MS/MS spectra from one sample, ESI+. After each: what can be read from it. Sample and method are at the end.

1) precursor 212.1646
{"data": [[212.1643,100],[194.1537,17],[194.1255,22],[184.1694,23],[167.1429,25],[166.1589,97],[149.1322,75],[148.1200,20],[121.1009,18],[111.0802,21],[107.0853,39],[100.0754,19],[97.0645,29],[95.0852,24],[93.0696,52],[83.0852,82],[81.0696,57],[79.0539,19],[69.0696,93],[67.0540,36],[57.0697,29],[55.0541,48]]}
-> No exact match. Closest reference: Dodecanedioic acid, O=C(O)CCCCCCCCCCC(=O)O ([M+H-H2O]+ 213.1485), shifted by -0.9840 (+HN -O). Ion formula C12H22NO2+. The scaffold is a hypothesis. Retention time: 373 s.
Peaks: m/z 212.1643 C12H22NO2+ (precursor); m/z 167.1429 C11H19O+ (loss of CH3NO); m/z 166.1589 C11H20N+ (loss of CH2O2); m/z 149.1322 C11H17+ (loss of CH5NO2); m/z 121.1009 C9H13+ (loss of C3H9NO2); m/z 111.0802 C7H11O+; m/z 107.0853 C8H11+; m/z 97.0645 C6H9O+; m/z 95.0852 C7H11+; m/z 93.0696 C7H9+; m/z 83.0852 C6H11+; m/z 81.0696 C6H9+; m/z 79.0539 C6H7+; m/z 69.0696 C5H9+; m/z 67.0540 C5H7+; m/z 57.0697 C4H9+; m/z 55.0541 C4H7+

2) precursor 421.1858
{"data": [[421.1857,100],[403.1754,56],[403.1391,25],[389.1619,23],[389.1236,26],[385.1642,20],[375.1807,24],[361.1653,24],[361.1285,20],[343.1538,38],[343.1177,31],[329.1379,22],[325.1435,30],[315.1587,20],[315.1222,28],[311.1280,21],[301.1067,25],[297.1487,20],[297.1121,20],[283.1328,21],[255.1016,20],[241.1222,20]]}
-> Ion formula C22H29O8+; adduct and structure open. Retention time: 373 s.
Peaks: m/z 421.1857 C22H29O8+ (precursor); m/z 403.1754 C22H27O7+ (loss of H2O); m/z 385.1642 C22H25O6+ (loss of 2 H2O); m/z 375.1807 C21H27O6+ (loss of CH2O2); m/z 361.1285 C19H21O7+ (loss of C3H8O); m/z 343.1538 C20H23O5+ (loss of C2H6O3); m/z 343.1177 C19H19O6+ (loss of C3H10O2); m/z 329.1379 C19H21O5+ (loss of C3H8O3); m/z 325.1435 C20H21O4+ (loss of C2H8O4); m/z 315.1587 C19H23O4+; m/z 315.1222 C18H19O5+; m/z 311.1280 C19H19O4+; m/z 301.1067 C17H17O5+; m/z 297.1487 C19H21O3+; m/z 283.1328 C18H19O3+; m/z 255.1016 C16H15O3+; m/z 241.1222 C16H17O2+

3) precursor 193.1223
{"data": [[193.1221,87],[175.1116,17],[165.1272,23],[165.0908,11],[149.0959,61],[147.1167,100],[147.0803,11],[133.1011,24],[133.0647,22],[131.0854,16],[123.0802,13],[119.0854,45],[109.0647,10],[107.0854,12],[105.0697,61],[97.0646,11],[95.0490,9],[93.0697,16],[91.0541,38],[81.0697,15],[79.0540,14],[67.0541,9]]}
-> Ion formula C12H17O2+; adduct and structure open. Retention time: 373 s.
Peaks: m/z 193.1221 C12H17O2+ (precursor); m/z 175.1116 C12H15O+ (loss of H2O); m/z 165.1272 C11H17O+ (loss of CO); m/z 165.0908 C10H13O2+ (loss of C2H4); m/z 149.0959 C10H13O+ (loss of C2H4O); m/z 147.1167 C11H15+ (loss of CH2O2); m/z 147.0803 C10H11O+ (loss of C2H6O); m/z 133.1011 C10H13+ (loss of C2H4O2); m/z 133.0647 C9H9O+ (loss of C3H8O); m/z 131.0854 C10H11+ (loss of C2H6O2); m/z 123.0802 C8H11O+ (loss of C4H6O); m/z 119.0854 C9H11+ (loss of C3H6O2); m/z 109.0647 C7H9O+ (loss of C5H8O); m/z 107.0854 C8H11+ (loss of C4H6O2); m/z 105.0697 C8H9+ (loss of C4H8O2); m/z 97.0646 C6H9O+ (loss of C6H8O); m/z 95.0490 C6H7O+ (loss of C6H10O); m/z 93.0697 C7H9+; m/z 91.0541 C7H7+; m/z 81.0697 C6H9+; m/z 79.0540 C6H7+; m/z 67.0541 C5H7+

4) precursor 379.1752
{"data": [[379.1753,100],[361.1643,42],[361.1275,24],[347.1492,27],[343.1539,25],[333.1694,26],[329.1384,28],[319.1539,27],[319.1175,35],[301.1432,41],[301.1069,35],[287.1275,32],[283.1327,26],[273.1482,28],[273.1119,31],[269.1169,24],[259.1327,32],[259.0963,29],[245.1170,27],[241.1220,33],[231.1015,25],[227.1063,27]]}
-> Ion formula C20H27O7+; adduct and structure open. Retention time: 374 s.
Peaks: m/z 379.1753 C20H27O7+ (precursor); m/z 361.1643 C20H25O6+ (loss of H2O); m/z 347.1492 C19H23O6+ (loss of CH4O); m/z 343.1539 C20H23O5+ (loss of 2 H2O); m/z 333.1694 C19H25O5+ (loss of CH2O2); m/z 329.1384 C19H21O5+ (loss of CH6O2); m/z 319.1539 C18H23O5+ (loss of C2H4O2); m/z 319.1175 C17H19O6+ (loss of C3H8O); m/z 301.1432 C18H21O4+ (loss of C2H6O3); m/z 301.1069 C17H17O5+ (loss of C3H10O2); m/z 287.1275 C17H19O4+ (loss of C3H8O3); m/z 283.1327 C18H19O3+ (loss of C2H8O4); m/z 273.1482 C17H21O3+; m/z 273.1119 C16H17O4+; m/z 269.1169 C17H17O3+; m/z 259.1327 C16H19O3+; m/z 259.0963 C15H15O4+; m/z 245.1170 C15H17O3+; m/z 241.1220 C16H17O2+; m/z 231.1015 C14H15O3+; m/z 227.1063 C15H15O2+

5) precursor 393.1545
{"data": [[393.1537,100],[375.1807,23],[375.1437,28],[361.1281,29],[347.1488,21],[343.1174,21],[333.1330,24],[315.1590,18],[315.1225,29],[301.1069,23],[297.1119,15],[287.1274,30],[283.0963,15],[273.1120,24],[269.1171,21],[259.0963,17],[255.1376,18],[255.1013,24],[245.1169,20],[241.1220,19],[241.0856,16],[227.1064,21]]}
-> Ion formula C20H25O8+; adduct and structure open. Retention time: 374 s.
Peaks: m/z 393.1537 C20H25O8+ (precursor); m/z 375.1437 C20H23O7+ (loss of H2O); m/z 361.1281 C19H21O7+ (loss of CH4O); m/z 347.1488 C19H23O6+ (loss of CH2O2); m/z 343.1174 C19H19O6+ (loss of CH6O2); m/z 333.1330 C18H21O6+ (loss of C2H4O2); m/z 315.1590 C19H23O4+ (loss of CH2O4); m/z 315.1225 C18H19O5+ (loss of C2H6O3); m/z 301.1069 C17H17O5+ (loss of C3H8O3); m/z 297.1119 C18H17O4+ (loss of C2H8O4); m/z 287.1274 C17H19O4+; m/z 283.0963 C17H15O4+; m/z 273.1120 C16H17O4+; m/z 269.1171 C17H17O3+; m/z 259.0963 C15H15O4+; m/z 255.1376 C17H19O2+; m/z 255.1013 C16H15O3+; m/z 245.1169 C15H17O3+; m/z 241.1220 C16H17O2+; m/z 241.0856 C15H13O3+; m/z 227.1064 C15H15O2+

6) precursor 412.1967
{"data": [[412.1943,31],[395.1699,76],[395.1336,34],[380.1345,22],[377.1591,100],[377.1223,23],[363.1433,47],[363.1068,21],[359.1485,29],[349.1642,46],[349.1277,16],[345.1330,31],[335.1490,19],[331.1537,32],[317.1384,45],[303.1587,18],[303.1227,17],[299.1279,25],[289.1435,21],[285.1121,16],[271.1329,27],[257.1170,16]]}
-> Ion C20H30NO8+, likely [M+NH4]+ of C20H26O8; structure open. Retention time: 374 s.
Peaks: m/z 412.1943 C20H30NO8+ (precursor); m/z 395.1699 C20H27O8+ (loss of NH3); m/z 377.1591 C20H25O7+ (loss of H2O + NH3); m/z 363.1433 C19H23O7+ (loss of CH7NO); m/z 359.1485 C20H23O6+ (loss of 2 H2O + NH3); m/z 349.1642 C19H25O6+ (loss of CH5NO2); m/z 349.1277 C18H21O7+ (loss of C2H9NO); m/z 345.1330 C19H21O6+ (loss of CH9NO2); m/z 335.1490 C18H23O6+ (loss of C2H7NO2); m/z 331.1537 C19H23O5+ (loss of CH7NO3); m/z 317.1384 C18H21O5+ (loss of C2H9NO3); m/z 303.1587 C18H23O4+; m/z 303.1227 C17H19O5+; m/z 299.1279 C18H19O4+; m/z 289.1435 C17H21O4+; m/z 285.1121 C17H17O4+; m/z 271.1329 C17H19O3+

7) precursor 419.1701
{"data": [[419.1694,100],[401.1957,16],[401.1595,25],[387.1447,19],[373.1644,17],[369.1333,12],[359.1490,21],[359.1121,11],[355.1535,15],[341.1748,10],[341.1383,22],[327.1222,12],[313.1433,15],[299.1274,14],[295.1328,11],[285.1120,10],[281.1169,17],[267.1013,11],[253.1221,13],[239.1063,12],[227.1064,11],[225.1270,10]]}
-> Tentative composition C22H27O8+. Retention time: 374 s.
Peaks: m/z 419.1694 C22H27O8+ (precursor); m/z 401.1595 C22H25O7+ (loss of H2O); m/z 373.1644 C21H25O6+ (loss of CH2O2); m/z 369.1333 C21H21O6+ (loss of CH6O2); m/z 359.1490 C20H23O6+ (loss of C2H4O2); m/z 359.1121 C19H19O7+ (loss of C3H8O); m/z 355.1535 C21H23O5+ (loss of CH2O2 + H2O); m/z 341.1748 C21H25O4+ (loss of CH2O4); m/z 341.1383 C20H21O5+ (loss of C2H6O3); m/z 327.1222 C19H19O5+ (loss of C3H8O3); m/z 313.1433 C19H21O4+; m/z 299.1274 C18H19O4+; m/z 295.1328 C19H19O3+; m/z 285.1120 C17H17O4+; m/z 281.1169 C18H17O3+; m/z 267.1013 C17H15O3+; m/z 253.1221 C17H17O2+; m/z 239.1063 C16H15O2+; m/z 227.1064 C15H15O2+; m/z 225.1270 C16H17O+

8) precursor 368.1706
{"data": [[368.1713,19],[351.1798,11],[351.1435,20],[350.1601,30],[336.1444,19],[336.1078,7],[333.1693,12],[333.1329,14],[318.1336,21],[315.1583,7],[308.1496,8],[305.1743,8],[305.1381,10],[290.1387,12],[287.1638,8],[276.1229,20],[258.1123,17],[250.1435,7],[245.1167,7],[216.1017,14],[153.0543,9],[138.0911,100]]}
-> Ion formula C18H26NO7+; adduct and structure open. Retention time: 375 s.
Peaks: m/z 368.1713 C18H26NO7+ (precursor); m/z 351.1435 C18H23O7+ (loss of NH3); m/z 350.1601 C18H24NO6+ (loss of H2O); m/z 336.1444 C17H22NO6+ (loss of CH4O); m/z 333.1329 C18H21O6+ (loss of H2O + NH3); m/z 318.1336 C17H20NO5+ (loss of CH6O2); m/z 308.1496 C16H22NO5+ (loss of C2H4O2); m/z 305.1381 C17H21O5+ (loss of CH5NO2); m/z 290.1387 C16H20NO4+ (loss of C2H6O3); m/z 276.1229 C15H18NO4+ (loss of C3H8O3); m/z 258.1123 C15H16NO3+; m/z 250.1435 C14H20NO3+; m/z 245.1167 C15H17O3+; m/z 216.1017 C13H14NO2+; m/z 153.0543 C8H9O3+; m/z 138.0911 C8H12NO+

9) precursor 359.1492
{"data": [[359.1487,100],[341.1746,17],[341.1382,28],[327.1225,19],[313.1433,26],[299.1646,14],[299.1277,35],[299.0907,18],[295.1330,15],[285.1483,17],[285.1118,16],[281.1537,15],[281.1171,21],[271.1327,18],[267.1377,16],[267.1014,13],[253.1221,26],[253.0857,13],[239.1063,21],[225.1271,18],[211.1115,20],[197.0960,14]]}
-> Ion formula C20H23O6+; adduct and structure open. May be an in-source fragment of scan 6. Retention time: 376 s.
Peaks: m/z 359.1487 C20H23O6+ (precursor); m/z 341.1382 C20H21O5+ (loss of H2O); m/z 327.1225 C19H19O5+ (loss of CH4O); m/z 313.1433 C19H21O4+ (loss of CH2O2); m/z 299.1277 C18H19O4+ (loss of C2H4O2); m/z 299.0907 C17H15O5+ (loss of C3H8O); m/z 295.1330 C19H19O3+ (loss of CH2O2 + H2O); m/z 285.1483 C18H21O3+ (loss of C2H2O3); m/z 285.1118 C17H17O4+ (loss of C3H6O2); m/z 281.1537 C19H21O2+ (loss of CH2O4); m/z 281.1171 C18H17O3+ (loss of C2H6O3); m/z 271.1327 C17H19O3+ (loss of C3H4O3); m/z 267.1377 C18H19O2+ (loss of C2H4O4); m/z 267.1014 C17H15O3+ (loss of C3H8O3); m/z 253.1221 C17H17O2+; m/z 253.0857 C16H13O3+; m/z 239.1063 C16H15O2+; m/z 225.1271 C16H17O+; m/z 211.1115 C15H15O+; m/z 197.0960 C14H13O+

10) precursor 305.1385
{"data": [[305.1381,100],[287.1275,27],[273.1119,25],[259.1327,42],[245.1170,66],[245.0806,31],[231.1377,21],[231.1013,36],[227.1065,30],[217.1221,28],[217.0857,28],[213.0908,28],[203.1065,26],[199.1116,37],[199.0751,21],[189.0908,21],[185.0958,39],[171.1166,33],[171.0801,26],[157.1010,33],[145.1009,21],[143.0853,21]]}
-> Ion formula C17H21O5+; adduct and structure open. Retention time: 378 s.
Peaks: m/z 305.1381 C17H21O5+ (precursor); m/z 287.1275 C17H19O4+ (loss of H2O); m/z 273.1119 C16H17O4+ (loss of CH4O); m/z 259.1327 C16H19O3+ (loss of CH2O2); m/z 245.1170 C15H17O3+ (loss of C2H4O2); m/z 245.0806 C14H13O4+ (loss of C3H8O); m/z 231.1377 C15H19O2+ (loss of C2H2O3); m/z 231.1013 C14H15O3+ (loss of C3H6O2); m/z 227.1065 C15H15O2+ (loss of C2H6O3); m/z 217.1221 C14H17O2+ (loss of C3H4O3); m/z 217.0857 C13H13O3+ (loss of C4H8O2); m/z 213.0908 C14H13O2+ (loss of C3H8O3); m/z 203.1065 C13H15O2+; m/z 199.1116 C14H15O+; m/z 199.0751 C13H11O2+; m/z 189.0908 C12H13O2+; m/z 185.0958 C13H13O+; m/z 171.1166 C13H15+; m/z 171.0801 C12H11O+; m/z 157.1010 C12H13+; m/z 145.1009 C11H13+; m/z 143.0853 C11H11+

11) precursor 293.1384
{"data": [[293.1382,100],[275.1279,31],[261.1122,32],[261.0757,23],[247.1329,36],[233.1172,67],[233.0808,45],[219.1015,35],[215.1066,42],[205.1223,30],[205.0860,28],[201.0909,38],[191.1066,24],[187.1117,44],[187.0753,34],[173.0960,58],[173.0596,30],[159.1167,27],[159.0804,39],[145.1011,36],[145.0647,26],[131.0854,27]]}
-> Ion formula C16H21O5+; adduct and structure open. Retention time: 378 s.
Peaks: m/z 293.1382 C16H21O5+ (precursor); m/z 275.1279 C16H19O4+ (loss of H2O); m/z 261.1122 C15H17O4+ (loss of CH4O); m/z 247.1329 C15H19O3+ (loss of CH2O2); m/z 233.1172 C14H17O3+ (loss of C2H4O2); m/z 233.0808 C13H13O4+ (loss of C3H8O); m/z 219.1015 C13H15O3+ (loss of C3H6O2); m/z 215.1066 C14H15O2+ (loss of C2H6O3); m/z 205.1223 C13H17O2+ (loss of C3H4O3); m/z 205.0860 C12H13O3+ (loss of C4H8O2); m/z 201.0909 C13H13O2+ (loss of C3H8O3); m/z 191.1066 C12H15O2+; m/z 187.1117 C13H15O+; m/z 187.0753 C12H11O2+; m/z 173.0960 C12H13O+; m/z 173.0596 C11H9O2+; m/z 159.1167 C12H15+; m/z 159.0804 C11H11O+; m/z 145.1011 C11H13+; m/z 145.0647 C10H9O+; m/z 131.0854 C10H11+

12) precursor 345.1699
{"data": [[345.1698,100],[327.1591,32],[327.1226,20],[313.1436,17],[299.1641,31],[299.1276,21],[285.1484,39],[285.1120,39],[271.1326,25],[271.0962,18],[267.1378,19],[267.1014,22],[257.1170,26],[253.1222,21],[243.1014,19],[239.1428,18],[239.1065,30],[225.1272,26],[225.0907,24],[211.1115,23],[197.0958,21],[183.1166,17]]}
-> Ion formula C20H25O5+; adduct and structure open. Retention time: 378 s.
Peaks: m/z 345.1698 C20H25O5+ (precursor); m/z 327.1591 C20H23O4+ (loss of H2O); m/z 313.1436 C19H21O4+ (loss of CH4O); m/z 299.1641 C19H23O3+ (loss of CH2O2); m/z 299.1276 C18H19O4+ (loss of C2H6O); m/z 285.1484 C18H21O3+ (loss of C2H4O2); m/z 285.1120 C17H17O4+ (loss of C3H8O); m/z 271.1326 C17H19O3+ (loss of C3H6O2); m/z 271.0962 C16H15O4+ (loss of C4H10O); m/z 267.1378 C18H19O2+ (loss of C2H6O3); m/z 267.1014 C17H15O3+ (loss of C3H10O2); m/z 257.1170 C16H17O3+ (loss of C4H8O2); m/z 253.1222 C17H17O2+ (loss of C3H8O3); m/z 243.1014 C15H15O3+; m/z 239.1428 C17H19O+; m/z 239.1065 C16H15O2+; m/z 225.1272 C16H17O+; m/z 225.0907 C15H13O2+; m/z 211.1115 C15H15O+; m/z 197.0958 C14H13O+; m/z 183.1166 C14H15+

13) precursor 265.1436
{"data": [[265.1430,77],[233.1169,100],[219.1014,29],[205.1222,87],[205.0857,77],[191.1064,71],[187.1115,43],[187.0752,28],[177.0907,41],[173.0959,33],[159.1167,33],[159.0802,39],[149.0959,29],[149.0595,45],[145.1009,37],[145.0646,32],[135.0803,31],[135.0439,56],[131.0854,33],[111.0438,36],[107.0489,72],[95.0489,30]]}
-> Ion formula C15H21O4+; adduct and structure open. Retention time: 378 s.
Peaks: m/z 265.1430 C15H21O4+ (precursor); m/z 233.1169 C14H17O3+ (loss of CH4O); m/z 219.1014 C13H15O3+ (loss of C2H6O); m/z 205.1222 C13H17O2+ (loss of C2H4O2); m/z 205.0857 C12H13O3+ (loss of C3H8O); m/z 191.1064 C12H15O2+ (loss of C3H6O2); m/z 187.1115 C13H15O+ (loss of C2H6O3); m/z 187.0752 C12H11O2+ (loss of C3H10O2); m/z 177.0907 C11H13O2+ (loss of C4H8O2); m/z 173.0959 C12H13O+ (loss of C3H8O3); m/z 159.1167 C12H15+; m/z 159.0802 C11H11O+; m/z 149.0959 C10H13O+; m/z 149.0595 C9H9O2+; m/z 145.1009 C11H13+; m/z 145.0646 C10H9O+; m/z 135.0803 C9H11O+; m/z 135.0439 C8H7O2+; m/z 131.0854 C10H11+; m/z 111.0438 C6H7O2+; m/z 107.0489 C7H7O+; m/z 95.0489 C6H7O+

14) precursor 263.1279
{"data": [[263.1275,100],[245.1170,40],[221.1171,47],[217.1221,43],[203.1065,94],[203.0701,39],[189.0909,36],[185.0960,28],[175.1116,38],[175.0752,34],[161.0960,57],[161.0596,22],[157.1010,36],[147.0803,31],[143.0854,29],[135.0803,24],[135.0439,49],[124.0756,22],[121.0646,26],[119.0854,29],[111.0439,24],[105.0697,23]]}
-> Ion formula C15H19O4+; adduct and structure open. Retention time: 379 s.
Peaks: m/z 263.1275 C15H19O4+ (precursor); m/z 245.1170 C15H17O3+ (loss of H2O); m/z 221.1171 C13H17O3+ (loss of C2H2O); m/z 217.1221 C14H17O2+ (loss of CH2O2); m/z 203.1065 C13H15O2+ (loss of C2H4O2); m/z 203.0701 C12H11O3+ (loss of C3H8O); m/z 189.0909 C12H13O2+ (loss of C3H6O2); m/z 185.0960 C13H13O+ (loss of C2H6O3); m/z 175.1116 C12H15O+ (loss of C3H4O3); m/z 175.0752 C11H11O2+ (loss of C4H8O2); m/z 161.0960 C11H13O+; m/z 161.0596 C10H9O2+; m/z 157.1010 C12H13+; m/z 147.0803 C10H11O+; m/z 143.0854 C11H11+; m/z 135.0803 C9H11O+; m/z 135.0439 C8H7O2+; m/z 121.0646 C8H9O+; m/z 119.0854 C9H11+; m/z 111.0439 C6H7O2+; m/z 105.0697 C8H9+

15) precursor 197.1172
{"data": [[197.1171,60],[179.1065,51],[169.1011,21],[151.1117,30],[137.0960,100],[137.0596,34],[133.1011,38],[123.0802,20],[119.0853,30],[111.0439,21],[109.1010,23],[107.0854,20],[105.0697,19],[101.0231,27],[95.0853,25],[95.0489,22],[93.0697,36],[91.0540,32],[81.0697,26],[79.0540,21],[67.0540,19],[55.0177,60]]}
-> Ion formula C11H17O3+; adduct and structure open. Retention time: 379 s.
Peaks: m/z 197.1171 C11H17O3+ (precursor); m/z 179.1065 C11H15O2+ (loss of H2O); m/z 151.1117 C10H15O+ (loss of CH2O2); m/z 137.0960 C9H13O+ (loss of C2H4O2); m/z 137.0596 C8H9O2+ (loss of C3H8O); m/z 133.1011 C10H13+ (loss of CH2O2 + H2O); m/z 123.0802 C8H11O+ (loss of C3H6O2); m/z 119.0853 C9H11+ (loss of C2H6O3); m/z 111.0439 C6H7O2+ (loss of C5H10O); m/z 109.1010 C8H13+ (loss of C3H4O3); m/z 107.0854 C8H11+ (loss of C3H6O3); m/z 105.0697 C8H9+ (loss of C3H8O3); m/z 101.0231 C4H5O3+ (loss of C7H12); m/z 95.0853 C7H11+; m/z 95.0489 C6H7O+; m/z 93.0697 C7H9+; m/z 91.0540 C7H7+; m/z 81.0697 C6H9+; m/z 79.0540 C6H7+; m/z 67.0540 C5H7+; m/z 55.0177 C3H3O+

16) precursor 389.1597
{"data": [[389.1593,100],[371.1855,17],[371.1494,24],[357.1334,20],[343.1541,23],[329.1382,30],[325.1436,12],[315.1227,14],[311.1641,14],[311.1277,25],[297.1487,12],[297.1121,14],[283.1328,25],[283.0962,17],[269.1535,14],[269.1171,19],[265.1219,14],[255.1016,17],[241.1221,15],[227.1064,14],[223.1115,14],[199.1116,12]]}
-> Ion formula C21H25O7+; adduct and structure open. Retention time: 379 s.
Peaks: m/z 389.1593 C21H25O7+ (precursor); m/z 357.1334 C20H21O6+ (loss of CH4O); m/z 343.1541 C20H23O5+ (loss of CH2O2); m/z 329.1382 C19H21O5+ (loss of C2H4O2); m/z 325.1436 C20H21O4+ (loss of CH2O2 + H2O); m/z 315.1227 C18H19O5+ (loss of C3H6O2); m/z 311.1641 C20H23O3+ (loss of CH2O4); m/z 311.1277 C19H19O4+ (loss of C2H6O3); m/z 297.1487 C19H21O3+ (loss of C2H4O4); m/z 297.1121 C18H17O4+ (loss of C3H8O3); m/z 283.1328 C18H19O3+; m/z 283.0962 C17H15O4+; m/z 269.1535 C18H21O2+; m/z 269.1171 C17H17O3+; m/z 265.1219 C18H17O2+; m/z 255.1016 C16H15O3+; m/z 241.1221 C16H17O2+; m/z 227.1064 C15H15O2+; m/z 223.1115 C16H15O+; m/z 199.1116 C14H15O+

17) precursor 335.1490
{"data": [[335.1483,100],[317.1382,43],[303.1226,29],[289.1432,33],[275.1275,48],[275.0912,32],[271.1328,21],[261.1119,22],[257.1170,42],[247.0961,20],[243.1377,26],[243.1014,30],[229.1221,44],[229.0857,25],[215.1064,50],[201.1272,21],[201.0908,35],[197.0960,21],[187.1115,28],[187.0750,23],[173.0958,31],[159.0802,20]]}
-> Ion formula C18H23O6+; adduct and structure open. Retention time: 380 s.
Peaks: m/z 335.1483 C18H23O6+ (precursor); m/z 317.1382 C18H21O5+ (loss of H2O); m/z 303.1226 C17H19O5+ (loss of CH4O); m/z 289.1432 C17H21O4+ (loss of CH2O2); m/z 275.1275 C16H19O4+ (loss of C2H4O2); m/z 275.0912 C15H15O5+ (loss of C3H8O); m/z 271.1328 C17H19O3+ (loss of CH2O2 + H2O); m/z 261.1119 C15H17O4+ (loss of C3H6O2); m/z 257.1170 C16H17O3+ (loss of C2H6O3); m/z 247.0961 C14H15O4+ (loss of C4H8O2); m/z 243.1377 C16H19O2+ (loss of C2H4O4); m/z 243.1014 C15H15O3+ (loss of C3H8O3); m/z 229.1221 C15H17O2+; m/z 229.0857 C14H13O3+; m/z 215.1064 C14H15O2+; m/z 201.1272 C14H17O+; m/z 201.0908 C13H13O2+; m/z 197.0960 C14H13O+; m/z 187.1115 C13H15O+; m/z 187.0750 C12H11O2+; m/z 173.0958 C12H13O+; m/z 159.0802 C11H11O+

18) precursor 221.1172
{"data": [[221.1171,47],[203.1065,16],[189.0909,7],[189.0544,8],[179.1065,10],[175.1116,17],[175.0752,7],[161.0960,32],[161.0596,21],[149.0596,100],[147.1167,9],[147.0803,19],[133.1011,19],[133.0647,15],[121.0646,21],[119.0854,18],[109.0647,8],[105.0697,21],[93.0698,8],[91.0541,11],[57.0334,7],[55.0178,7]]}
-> Ion formula C13H17O3+; adduct and structure open. May be an in-source fragment of scan 14. Retention time: 381 s.
Peaks: m/z 221.1171 C13H17O3+ (precursor); m/z 203.1065 C13H15O2+ (loss of H2O); m/z 189.0909 C12H13O2+ (loss of CH4O); m/z 179.1065 C11H15O2+ (loss of C2H2O); m/z 175.1116 C12H15O+ (loss of CH2O2); m/z 175.0752 C11H11O2+ (loss of C2H6O); m/z 161.0960 C11H13O+ (loss of C2H4O2); m/z 161.0596 C10H9O2+ (loss of C3H8O); m/z 149.0596 C9H9O2+ (loss of C4H8O); m/z 147.1167 C11H15+ (loss of C2H2O3); m/z 147.0803 C10H11O+ (loss of C3H6O2); m/z 133.1011 C10H13+ (loss of C3H4O3); m/z 133.0647 C9H9O+ (loss of C4H8O2); m/z 121.0646 C8H9O+; m/z 119.0854 C9H11+; m/z 109.0647 C7H9O+; m/z 105.0697 C8H9+; m/z 93.0698 C7H9+; m/z 91.0541 C7H7+; m/z 57.0334 C3H5O+; m/z 55.0178 C3H3O+

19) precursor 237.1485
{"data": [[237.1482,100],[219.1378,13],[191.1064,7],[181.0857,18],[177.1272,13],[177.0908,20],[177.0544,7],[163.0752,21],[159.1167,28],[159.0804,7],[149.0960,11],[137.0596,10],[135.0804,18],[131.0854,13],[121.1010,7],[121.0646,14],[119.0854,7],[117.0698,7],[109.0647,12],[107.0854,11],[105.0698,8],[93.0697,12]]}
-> Ion formula C14H21O3+; adduct and structure open. Retention time: 382 s.
Peaks: m/z 237.1482 C14H21O3+ (precursor); m/z 219.1378 C14H19O2+ (loss of H2O); m/z 191.1064 C12H15O2+ (loss of C2H6O); m/z 181.0857 C10H13O3+ (loss of C4H8); m/z 177.1272 C12H17O+ (loss of C2H4O2); m/z 177.0908 C11H13O2+ (loss of C3H8O); m/z 163.0752 C10H11O2+ (loss of C4H10O); m/z 159.1167 C12H15+ (loss of C2H6O3); m/z 159.0804 C11H11O+ (loss of C3H10O2); m/z 149.0960 C10H13O+ (loss of C4H8O2); m/z 137.0596 C8H9O2+; m/z 135.0804 C9H11O+; m/z 131.0854 C10H11+; m/z 121.1010 C9H13+; m/z 121.0646 C8H9O+; m/z 119.0854 C9H11+; m/z 117.0698 C9H9+; m/z 109.0647 C7H9O+; m/z 107.0854 C8H11+; m/z 105.0698 C8H9+; m/z 93.0697 C7H9+

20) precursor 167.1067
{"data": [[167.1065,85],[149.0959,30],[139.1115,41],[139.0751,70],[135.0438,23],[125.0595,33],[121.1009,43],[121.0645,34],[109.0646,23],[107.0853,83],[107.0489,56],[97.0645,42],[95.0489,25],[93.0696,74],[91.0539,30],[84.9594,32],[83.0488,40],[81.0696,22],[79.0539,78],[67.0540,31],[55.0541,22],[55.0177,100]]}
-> Ion formula C10H15O2+; adduct and structure open. Retention time: 382 s.
Peaks: m/z 167.1065 C10H15O2+ (precursor); m/z 149.0959 C10H13O+ (loss of H2O); m/z 139.1115 C9H15O+ (loss of CO); m/z 139.0751 C8H11O2+ (loss of C2H4); m/z 125.0595 C7H9O2+ (loss of C3H6); m/z 121.1009 C9H13+ (loss of CH2O2); m/z 121.0645 C8H9O+ (loss of C2H6O); m/z 109.0646 C7H9O+ (loss of C3H6O); m/z 107.0853 C8H11+ (loss of C2H4O2); m/z 107.0489 C7H7O+ (loss of C3H8O); m/z 97.0645 C6H9O+ (loss of C4H6O); m/z 95.0489 C6H7O+ (loss of C4H8O); m/z 93.0696 C7H9+ (loss of C3H6O2); m/z 91.0539 C7H7+ (loss of C3H8O2); m/z 83.0488 C5H7O+ (loss of C5H8O); m/z 81.0696 C6H9+ (loss of C4H6O2); m/z 79.0539 C6H7+ (loss of C4H8O2); m/z 67.0540 C5H7+; m/z 55.0541 C4H7+; m/z 55.0177 C3H3O+

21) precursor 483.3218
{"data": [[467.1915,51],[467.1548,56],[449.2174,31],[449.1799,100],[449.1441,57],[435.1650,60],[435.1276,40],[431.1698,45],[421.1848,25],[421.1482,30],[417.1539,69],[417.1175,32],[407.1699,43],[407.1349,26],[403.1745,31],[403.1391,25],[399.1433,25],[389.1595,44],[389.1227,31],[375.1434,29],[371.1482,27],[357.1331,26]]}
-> Unknown. Retention time: 383 s.

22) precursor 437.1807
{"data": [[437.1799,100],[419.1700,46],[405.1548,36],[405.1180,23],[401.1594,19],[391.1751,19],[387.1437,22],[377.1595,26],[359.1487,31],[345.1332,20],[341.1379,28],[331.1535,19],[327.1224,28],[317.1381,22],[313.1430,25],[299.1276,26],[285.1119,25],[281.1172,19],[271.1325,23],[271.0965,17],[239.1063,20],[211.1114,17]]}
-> Ion C22H29O9+, likely [M+H]+ of C22H28O9; structure open. Retention time: 383 s.
Peaks: m/z 437.1799 C22H29O9+ (precursor); m/z 419.1700 C22H27O8+ (loss of H2O); m/z 405.1548 C21H25O8+ (loss of CH4O); m/z 401.1594 C22H25O7+ (loss of 2 H2O); m/z 391.1751 C21H27O7+ (loss of CH2O2); m/z 387.1437 C21H23O7+ (loss of CH6O2); m/z 377.1595 C20H25O7+ (loss of C2H4O2); m/z 359.1487 C20H23O6+ (loss of C2H6O3); m/z 345.1332 C19H21O6+ (loss of C3H8O3); m/z 341.1379 C20H21O5+ (loss of C2H8O4); m/z 331.1535 C19H23O5+; m/z 327.1224 C19H19O5+; m/z 317.1381 C18H21O5+; m/z 313.1430 C19H21O4+; m/z 299.1276 C18H19O4+; m/z 285.1119 C17H17O4+; m/z 271.1325 C17H19O3+; m/z 271.0965 C16H15O4+; m/z 239.1063 C16H15O2+; m/z 211.1114 C15H15O+

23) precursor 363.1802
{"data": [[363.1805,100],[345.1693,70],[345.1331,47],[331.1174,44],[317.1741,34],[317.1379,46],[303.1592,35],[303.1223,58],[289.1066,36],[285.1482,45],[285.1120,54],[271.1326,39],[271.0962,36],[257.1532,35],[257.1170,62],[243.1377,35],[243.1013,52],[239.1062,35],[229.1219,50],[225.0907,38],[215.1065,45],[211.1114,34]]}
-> Ion C20H27O6+, likely [M+H]+ of C20H26O6; structure open. Retention time: 383 s.
Peaks: m/z 363.1805 C20H27O6+ (precursor); m/z 345.1693 C20H25O5+ (loss of H2O); m/z 317.1741 C19H25O4+ (loss of CH2O2); m/z 317.1379 C18H21O5+ (loss of C2H6O); m/z 303.1592 C18H23O4+ (loss of C2H4O2); m/z 303.1223 C17H19O5+ (loss of C3H8O); m/z 289.1066 C16H17O5+ (loss of C4H10O); m/z 285.1482 C18H21O3+ (loss of C2H6O3); m/z 285.1120 C17H17O4+ (loss of C3H10O2); m/z 271.1326 C17H19O3+ (loss of C3H8O3); m/z 257.1532 C17H21O2+; m/z 257.1170 C16H17O3+; m/z 243.1377 C16H19O2+; m/z 243.1013 C15H15O3+; m/z 229.1219 C15H17O2+; m/z 215.1065 C14H15O2+; m/z 211.1114 C15H15O+

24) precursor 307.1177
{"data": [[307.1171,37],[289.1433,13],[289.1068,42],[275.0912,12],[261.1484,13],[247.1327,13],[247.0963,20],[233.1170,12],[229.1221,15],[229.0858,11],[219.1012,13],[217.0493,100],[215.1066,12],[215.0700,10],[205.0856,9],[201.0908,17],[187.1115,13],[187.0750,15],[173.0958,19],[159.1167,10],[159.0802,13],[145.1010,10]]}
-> Ion formula C16H19O6+; adduct and structure open. Retention time: 384 s.
Peaks: m/z 307.1171 C16H19O6+ (precursor); m/z 289.1068 C16H17O5+ (loss of H2O); m/z 275.0912 C15H15O5+ (loss of CH4O); m/z 247.0963 C14H15O4+ (loss of C2H4O2); m/z 233.1170 C14H17O3+ (loss of C2H2O3); m/z 229.1221 C15H17O2+ (loss of CH2O4); m/z 229.0858 C14H13O3+ (loss of C2H6O3); m/z 219.1012 C13H15O3+ (loss of C3H4O3); m/z 217.0493 C12H9O4+ (loss of C4H10O2); m/z 215.1066 C14H15O2+ (loss of C2H4O4); m/z 215.0700 C13H11O3+ (loss of C3H8O3); m/z 205.0856 C12H13O3+; m/z 201.0908 C13H13O2+; m/z 187.1115 C13H15O+; m/z 187.0750 C12H11O2+; m/z 173.0958 C12H13O+; m/z 159.1167 C12H15+; m/z 159.0802 C11H11O+; m/z 145.1010 C11H13+

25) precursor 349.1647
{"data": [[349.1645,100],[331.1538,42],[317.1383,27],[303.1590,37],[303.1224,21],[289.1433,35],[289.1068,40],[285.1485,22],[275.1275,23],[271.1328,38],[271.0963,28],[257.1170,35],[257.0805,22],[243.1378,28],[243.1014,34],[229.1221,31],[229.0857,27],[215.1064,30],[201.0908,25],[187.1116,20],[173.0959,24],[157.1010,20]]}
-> Ion formula C19H25O6+; adduct and structure open. Retention time: 384 s.
Peaks: m/z 349.1645 C19H25O6+ (precursor); m/z 331.1538 C19H23O5+ (loss of H2O); m/z 317.1383 C18H21O5+ (loss of CH4O); m/z 303.1590 C18H23O4+ (loss of CH2O2); m/z 303.1224 C17H19O5+ (loss of C2H6O); m/z 289.1433 C17H21O4+ (loss of C2H4O2); m/z 289.1068 C16H17O5+ (loss of C3H8O); m/z 285.1485 C18H21O3+ (loss of CH2O2 + H2O); m/z 275.1275 C16H19O4+ (loss of C3H6O2); m/z 271.1328 C17H19O3+ (loss of C2H6O3); m/z 271.0963 C16H15O4+ (loss of C3H10O2); m/z 257.1170 C16H17O3+ (loss of C3H8O3); m/z 243.1378 C16H19O2+; m/z 243.1014 C15H15O3+; m/z 229.1221 C15H17O2+; m/z 229.0857 C14H13O3+; m/z 215.1064 C14H15O2+; m/z 201.0908 C13H13O2+; m/z 187.1116 C13H15O+; m/z 173.0959 C12H13O+; m/z 157.1010 C12H13+

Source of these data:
MS platform: Orbitrap Fusion Lumos
Preparation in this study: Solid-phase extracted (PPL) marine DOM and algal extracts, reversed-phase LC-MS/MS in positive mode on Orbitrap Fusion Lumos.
This injection: method: positive mode, MS2, Orbitrap Fusion Lumos; material: marine dissolved organic matter
Data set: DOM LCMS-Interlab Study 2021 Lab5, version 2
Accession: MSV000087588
